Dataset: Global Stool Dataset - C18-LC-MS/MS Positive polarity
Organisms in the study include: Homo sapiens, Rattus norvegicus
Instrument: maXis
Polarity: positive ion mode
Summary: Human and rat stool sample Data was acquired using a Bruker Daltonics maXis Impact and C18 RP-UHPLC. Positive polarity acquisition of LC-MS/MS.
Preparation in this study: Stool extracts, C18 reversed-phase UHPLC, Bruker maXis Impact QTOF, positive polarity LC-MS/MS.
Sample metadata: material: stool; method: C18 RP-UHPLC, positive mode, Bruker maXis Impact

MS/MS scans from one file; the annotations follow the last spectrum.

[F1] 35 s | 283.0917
pk 108.0447 14 C6H6NO+; pk 130.0491 20 C5H8NO3+; pk 132.0428 10 C8H6NO+; pk 136.0385 100 C7H6NO2+; pk 137.0410 11;
pk 146.0592 8 C9H8NO+; pk 152.0586 6; pk 154.0491 43 C7H8NO3+; pk 155.0498 11; pk 160.0383 8 C9H6NO2+;
pk 174.0547 8 C10H8NO2+; pk 201.0641 8 C11H9N2O2+; pk 202.0497 8 C11H8NO3+; pk 220.0562 8; pk 247.0712 9 C12H11N2O4+;
pk 248.0542 47 C12H10NO5+; pk 249.0532 7; pk 266.0658 15 C12H12NO6+
[F2] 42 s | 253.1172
pk 108.0443 10 C6H6NO+; pk 120.0782 8; pk 134.0220 19 C7H4NO2+; pk 136.0389 48 C7H6NO2+; pk 137.0423 10;
pk 147.0911 7 C9H11N2+; pk 148.0749 6 C9H10NO+; pk 148.1109 17 C10H14N+; pk 152.0345 19 C7H6NO3+; pk 158.0953 6 C11H12N+;
pk 162.0551 6 C9H8NO2+; pk 164.0690 6 C9H10NO2+; pk 174.0532 6 C10H8NO2+; pk 175.1205 7; pk 176.0695 9 C10H10NO2+;
pk 218.0807 100 C12H12NO3+; pk 219.0820 15; pk 236.0893 26 C12H14NO4+
[F3] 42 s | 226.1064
pk 106.0634 11; pk 107.0364 23; pk 108.0392 11; pk 125.0722 11; pk 126.0547 30 C6H8NO2+;
pk 127.0389 15 C6H7O3+; pk 127.0562 12; pk 134.0591 22 C8H8NO+; pk 135.0309 100; pk 135.0915 10;
pk 136.0359 14; pk 153.0411 37; pk 162.0534 66 C9H8NO2+; pk 162.0911 10 C10H12NO+; pk 166.0912 10;
pk 180.0647 14 C9H10NO3+; pk 190.0911 12; pk 226.1048 26 precursor
[F4] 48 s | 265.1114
pk 110.0751 5; pk 113.0295 10; pk 122.0714 100 C6H8N3+; pk 122.0986 6; pk 123.0722 10;
pk 126.0384 6; pk 134.0635 6 C5H12NOS+; pk 144.0477 65 C6H10NOS+; pk 145.0501 8; pk 145.0765 6 C9H9N2+;
pk 148.0433 5; pk 163.0886 7; pk 165.1031 11 C9H13N2O+; pk 175.0891 5; pk 200.0287 6;
pk 206.1158 5; pk 219.1393 5; pk 245.1280 6
[F5] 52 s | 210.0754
pk 107.0378 13; pk 116.0481 13 C8H6N+; pk 117.0570 14; pk 118.0653 64 C8H8N+; pk 120.0792 11 C8H10N+;
pk 128.0483 9 C9H6N+; pk 130.0640 9 C9H8N+; pk 135.0303 61; pk 144.0435 84 C9H6NO+; pk 146.0604 65 C9H8NO+;
pk 148.0401 23 C8H6NO2+; pk 148.0731 14; pk 153.0420 20; pk 162.0536 100 C9H8NO2+; pk 163.0570 22;
pk 174.0539 43 C10H8NO2+; pk 176.0681 21; pk 192.0650 18 C10H10NO3+
[F6] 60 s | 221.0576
pk 106.0636 4 C7H8N+; pk 107.0606 42 C6H7N2+; pk 108.0680 81; pk 120.0790 8; pk 134.0596 25;
pk 136.0374 4; pk 159.0799 5; pk 169.0628 11; pk 170.0710 13 C10H8N3+; pk 185.0815 88 C10H9N4+;
pk 186.0887 100; pk 187.0911 16; pk 203.0759 4; pk 221.0590 24 precursor
[F7] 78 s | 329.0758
pk 129.1017 7; pk 148.0401 9 C8H6NO2+; pk 167.0526 6; pk 173.0910 10; pk 173.1297 7;
pk 209.0758 9; pk 211.0937 7; pk 229.1136 6; pk 234.0481 6; pk 249.0655 10 C15H9N2O2+;
pk 252.1254 6; pk 265.0580 25; pk 293.0537 100 C16H9N2O4+; pk 294.0587 25; pk 311.0668 67 C16H11N2O5+;
pk 311.1069 10; pk 312.0697 10; pk 327.1826 6
[F8] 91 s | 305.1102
pk 124.0751 9 C7H10NO+; pk 134.0588 100 C8H8NO+; pk 135.0629 12; pk 152.0688 81; pk 153.0725 9
[F9] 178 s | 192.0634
pk 104.0494 5 C7H6N+; pk 118.0632 7; pk 128.0484 79 C9H6N+; pk 129.0501 11; pk 132.0433 22 C8H6NO+;
pk 146.0584 100 C9H8NO+; pk 147.0614 10
[F10] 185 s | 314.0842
pk 120.0443 13 C7H6NO+; pk 120.0753 5; pk 148.0373 100; pk 149.0397 7; pk 166.0484 45 C8H8NO3+;
pk 167.0520 5; pk 236.0518 4; pk 248.0115 5; pk 296.0856 6; pk 297.0696 6;
pk 298.0950 5
[F11] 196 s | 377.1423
pk 172.0846 18; pk 198.0634 8; pk 216.0748 9 C11H10N3O2+; pk 243.0854 100; pk 244.0863 12;
pk 245.0955 4; pk 359.1314 6 C17H19N4O5+; pk 377.1417 29 precursor
[F12] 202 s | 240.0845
pk 106.0651 29 C7H8N+; pk 107.0362 12; pk 134.0586 22 C8H8NO+; pk 134.0840 4; pk 135.0300 72;
pk 136.0337 5; pk 153.0408 25; pk 154.0401 5; pk 162.0538 100 C9H8NO2+; pk 163.0558 13;
pk 180.0648 27 C9H10NO3+; pk 222.0723 5
[F13] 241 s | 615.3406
pk 157.0972 34 C7H13N2O2+; pk 167.0826 44; pk 173.1292 18 C8H17N2O2+; pk 185.0928 63 C8H13N2O3+; pk 201.1249 68;
pk 202.1227 12 C13H16NO+; pk 203.1400 27 C9H19N2O3+; pk 229.1192 11; pk 252.1726 10 C18H22N+; pk 280.1667 47;
pk 290.1728 14; pk 298.1782 27 C19H24NO2+; pk 369.2170 14; pk 387.2267 100 C22H31N2O4+; pk 388.2282 19;
pk 395.1955 14; pk 413.2034 11 C18H29N4O7+; pk 508.2816 10 C22H42N3O10+
[F14] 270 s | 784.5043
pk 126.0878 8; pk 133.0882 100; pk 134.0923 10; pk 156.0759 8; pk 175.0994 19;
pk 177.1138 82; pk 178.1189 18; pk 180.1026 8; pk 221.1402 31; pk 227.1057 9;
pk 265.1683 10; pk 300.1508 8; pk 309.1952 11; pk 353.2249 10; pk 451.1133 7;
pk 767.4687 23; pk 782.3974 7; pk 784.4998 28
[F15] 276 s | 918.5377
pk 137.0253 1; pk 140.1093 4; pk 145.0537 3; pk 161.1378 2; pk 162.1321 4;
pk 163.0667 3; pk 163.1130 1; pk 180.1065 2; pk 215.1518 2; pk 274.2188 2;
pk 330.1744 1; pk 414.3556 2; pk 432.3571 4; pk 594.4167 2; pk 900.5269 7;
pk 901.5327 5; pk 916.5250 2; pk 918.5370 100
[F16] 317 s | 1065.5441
pk 115.0750 9 C6H11O2+; pk 127.0384 16 C6H7O3+; pk 145.0490 61 C6H9O4+; pk 163.0594 74 C6H11O5+; pk 167.1055 11 C10H15O2+;
pk 255.2098 63 C19H27+; pk 256.2123 16; pk 273.2204 100 C19H29O+; pk 274.2232 20; pk 325.1122 23 C12H21O10+;
pk 399.3245 16 C27H43O2+; pk 417.3349 51 C27H45O3+; pk 418.3378 16; pk 435.2731 23 C25H39O6+; pk 579.3884 16;
pk 580.3906 7; pk 903.4938 13 C45H75O18+; pk 1065.5453 25 precursor

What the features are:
F1 (283.0917): Likely formula C12H14N2O6 ([M+H]+, ion C12H15N2O6+). Class: Carboxylic acids and derivatives.
F2 (253.1172): Likely formula C12H16N2O4 ([M+H]+, ion C12H17N2O4+).
Ranked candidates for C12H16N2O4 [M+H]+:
  0.50 5-(5-aminopentanoylamino)-2-hydroxybenzoic acid, NCCCCC(=O)Nc1ccc(O)c(C(=O)O)c1
  0.04 5-(4-aminopentanoylamino)-2-hydroxybenzoic acid, CC(N)CCC(=O)Nc1ccc(O)c(C(=O)O)c1
  0.46 other
F3 (226.1064): Likely formula C11H15NO4 ([M+H]+, ion C11H16NO4+). Class: Benzene and substituted derivatives.
F4 (265.1114): The ion is C12H17N4OS+. Class: Diazines.
F5 (210.0754): Likely formula C10H11NO4 ([M+H]+, ion C10H12NO4+).
F6 (221.0576): Likely formula C10H9ClN4 ([M+H]+, ion C10H10ClN4+).
Ranked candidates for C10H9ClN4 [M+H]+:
  0.28 4-N-(6-chloropyridazin-3-yl)benzene-1,4-diamine, Nc1ccc(Nc2ccc(Cl)nn2)cc1
  0.04 4-N-(5-chloropyrimidin-2-yl)benzene-1,4-diamine, Nc1ccc(Nc2ncc(Cl)cn2)cc1
  0.03 Nc1ccc(Nc2nccc(Cl)n2)cc1 (in silico)
  0.65 other
F7 (329.0758): Likely formula C16H12N2O6 ([M+H]+, ion C16H13N2O6+).
Ranked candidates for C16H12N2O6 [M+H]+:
  0.11 Actinocin, Cc1c2oc3c(C)ccc(C(=O)O)c3nc-2c(C(=O)O)c(N)c1=O
  0.89 other
F8 (305.1102): Likely formula C15H16N2O5 ([M+H]+, ion C15H17N2O5+). Class: Pyridines and derivatives.
F9 (192.0634): The ion is C10H10NO3+.
F10 (314.0842): Likely formula C13H15NO8 ([M+H]+, ion C13H16NO8+).
F11 (377.1423): C17H20N4O6, seen as [M+H]+; assigned to Riboflavin, Cc1cc2nc3c(=O)[nH]c(=O)nc-3n(CC(O)C(O)C(O)CO)c2cc1C. Class: Pteridines and derivatives.
Ranked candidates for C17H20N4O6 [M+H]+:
  0.92 Riboflavin, Cc1cc2nc3c(=O)[nH]c(=O)nc-3n(CC(O)C(O)C(O)CO)c2cc1C
  0.08 other
F12 (240.0845): Likely formula C11H13NO5 ([M+H]+, ion C11H14NO5+). Class: Carboxylic acids and derivatives.
F13 (615.3406): Likely formula C27H46N6O10 ([M+H]+, ion C27H47N6O10+). Class: Polypeptides.
F14 (784.5043): No annotation.
F15 (918.5377): No annotation.
F16 (1065.5441): The ion is C51H85O23+.
